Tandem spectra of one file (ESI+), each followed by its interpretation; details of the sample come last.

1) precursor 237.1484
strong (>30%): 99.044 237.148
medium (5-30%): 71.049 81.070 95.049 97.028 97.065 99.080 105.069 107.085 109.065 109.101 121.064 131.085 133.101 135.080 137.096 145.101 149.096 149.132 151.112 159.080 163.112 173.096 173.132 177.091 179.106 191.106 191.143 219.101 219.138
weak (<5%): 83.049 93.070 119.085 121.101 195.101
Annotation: Ion formula C14H21O3+; adduct and structure open. (p = 0.99). Eluted at 2.7 min.
Annotated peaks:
71.049: C4H7O+
81.070: C6H9+
83.049: C5H7O+
93.070: C7H9+
95.049: C6H7O+
97.028: C5H5O2+
97.065: C6H9O+
99.044: C5H7O2+
99.080: C6H11O+
105.069: C8H9+
107.085: C8H11+
109.065: C7H9O+
109.101: C8H13+
119.085: C9H11+
121.064: C8H9O+
121.101: C9H13+
131.085: C10H11+
133.101: C10H13+
135.080: C9H11O+
137.096: C9H13O+
145.101: C11H13+ loss of C3H8O3
149.096: C10H13O+ loss of C4H8O2
149.132: C11H17+ loss of C3H4O3
151.112: C10H15O+ loss of C4H6O2
159.080: C11H11O+ loss of C3H10O2
163.112: C11H15O+ loss of C3H6O2
173.096: C12H13O+ loss of C2H8O2
173.132: C13H17+ loss of CH2O2 + H2O
177.091: C11H13O2+ loss of C3H8O
179.106: C11H15O2+ loss of C3H6O
191.106: C12H15O2+ loss of C2H6O
191.143: C13H19O+ loss of CH2O2
195.101: C11H15O3+ loss of C3H6
219.138: C14H19O2+ loss of H2O
237.148: precursor

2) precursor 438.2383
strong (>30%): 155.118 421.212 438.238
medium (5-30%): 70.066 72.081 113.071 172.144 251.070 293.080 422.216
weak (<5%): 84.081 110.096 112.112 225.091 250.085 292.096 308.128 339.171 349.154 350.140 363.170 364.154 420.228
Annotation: Neutral formula C25H31N3O4 ([M+H]+); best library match Lunarine, SMILES O=C1CCC23C=CC(O)=NCCCCNCCCN=C(O)C=Cc4ccc(c2c4)OC3C1. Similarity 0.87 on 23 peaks. Eluted at 2.7 min.
Annotated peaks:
70.066: C4H8N+
72.081: C4H10N+
84.081: C5H10N+
110.096: C7H12N+
112.112: C7H14N+
113.071: C5H9N2O+
155.118: C8H15N2O+
172.144: C8H18N3O+
225.091: C15H13O2+
251.070: C16H11O3+
292.096: C18H14NO3+
293.080: C18H13O4+
339.171: C20H23N2O3+ loss of C5H9NO
349.154: C21H21N2O3+ loss of C4H11NO
350.140: C21H20NO4+ loss of C4H12N2
363.170: C22H23N2O3+ loss of C3H9NO
364.154: C22H22NO4+ loss of C3H10N2
420.228: C25H30N3O3+ loss of H2O
421.212: C25H29N2O4+ loss of NH3
438.238: precursor

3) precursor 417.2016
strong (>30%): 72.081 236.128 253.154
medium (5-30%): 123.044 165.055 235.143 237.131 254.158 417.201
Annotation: Likely formula C22H28N2O6 ([M+H]+, ion C22H29N2O6+). (p = 0.99). Eluted at 2.8 min.
Chance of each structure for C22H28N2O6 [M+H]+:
O=C(CCc1ccc(O)c(O)c1)NCCCCNC(=O)CCc1ccc(O)c(O)c1 (in silico) 0.20
O=C(CCc1ccc(O)cc1O)NCCCCNC(=O)CCc1ccc(O)cc1O 0.04
not listed 0.76
Annotated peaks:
72.081: C4H10N+
123.044: C7H7O2+
165.055: C9H9O3+
235.143: C13H19N2O2+
236.128: C13H18NO3+
253.154: C13H21N2O3+
417.201: precursor

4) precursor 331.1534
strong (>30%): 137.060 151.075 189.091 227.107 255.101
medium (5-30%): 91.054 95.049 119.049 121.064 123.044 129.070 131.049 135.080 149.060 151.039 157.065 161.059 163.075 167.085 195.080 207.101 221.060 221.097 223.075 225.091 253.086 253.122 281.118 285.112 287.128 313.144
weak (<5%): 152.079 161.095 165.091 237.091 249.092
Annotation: Ion formula C19H23O5+; adduct and structure open. (p = 1.00). Eluted at 2.8 min.
Annotated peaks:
91.054: C7H7+
95.049: C6H7O+
119.049: C8H7O+
121.064: C8H9O+
123.044: C7H7O2+
129.070: C10H9+
131.049: C9H7O+
135.080: C9H11O+
137.060: C8H9O2+
149.060: C9H9O2+
151.039: C8H7O3+
151.075: C9H11O2+
157.065: C11H9O+
161.059: C10H9O2+
161.095: C11H13O+
163.075: C10H11O2+
165.091: C10H13O2+
167.085: C13H11+
189.091: C12H13O2+
195.080: C14H11O+
207.101: C12H15O3+
225.091: C15H13O2+
227.107: C15H15O2+
237.091: C16H13O2+ loss of C3H10O3
253.086: C16H13O3+ loss of C3H10O2
253.122: C17H17O2+ loss of C2H6O3
255.101: C16H15O3+ loss of C3H8O2
281.118: C18H17O3+ loss of CH6O2
285.112: C17H17O4+ loss of C2H6O
287.128: C17H19O4+ loss of C2H4O
313.144: C19H21O4+ loss of H2O

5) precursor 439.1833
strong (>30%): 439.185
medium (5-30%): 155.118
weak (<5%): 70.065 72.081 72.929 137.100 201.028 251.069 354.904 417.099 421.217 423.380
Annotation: Likely formula C22H28N2O6 ([M+Na]+, ion C22H28N2NaO6+). This ion alone may not settle the call. (p = 0.93). Eluted at 2.8 min.
Annotated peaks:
70.065: C4H8N+
72.081: C4H10N+
155.118: C8H15N2O+
251.069: C16H11O3+
439.185: precursor

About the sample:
Organism: Homo sapiens
Acquired on: Q Exactive
Extract: ethanol-water (9:1)
Time: visit 2
Treatment: sleep restriction/sleep loss
Method: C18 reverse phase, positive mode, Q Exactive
Material: stool
Data set: ONR Primary - Stool
Keywords: metabolomics, GNPS, Humans, Sleep
Repository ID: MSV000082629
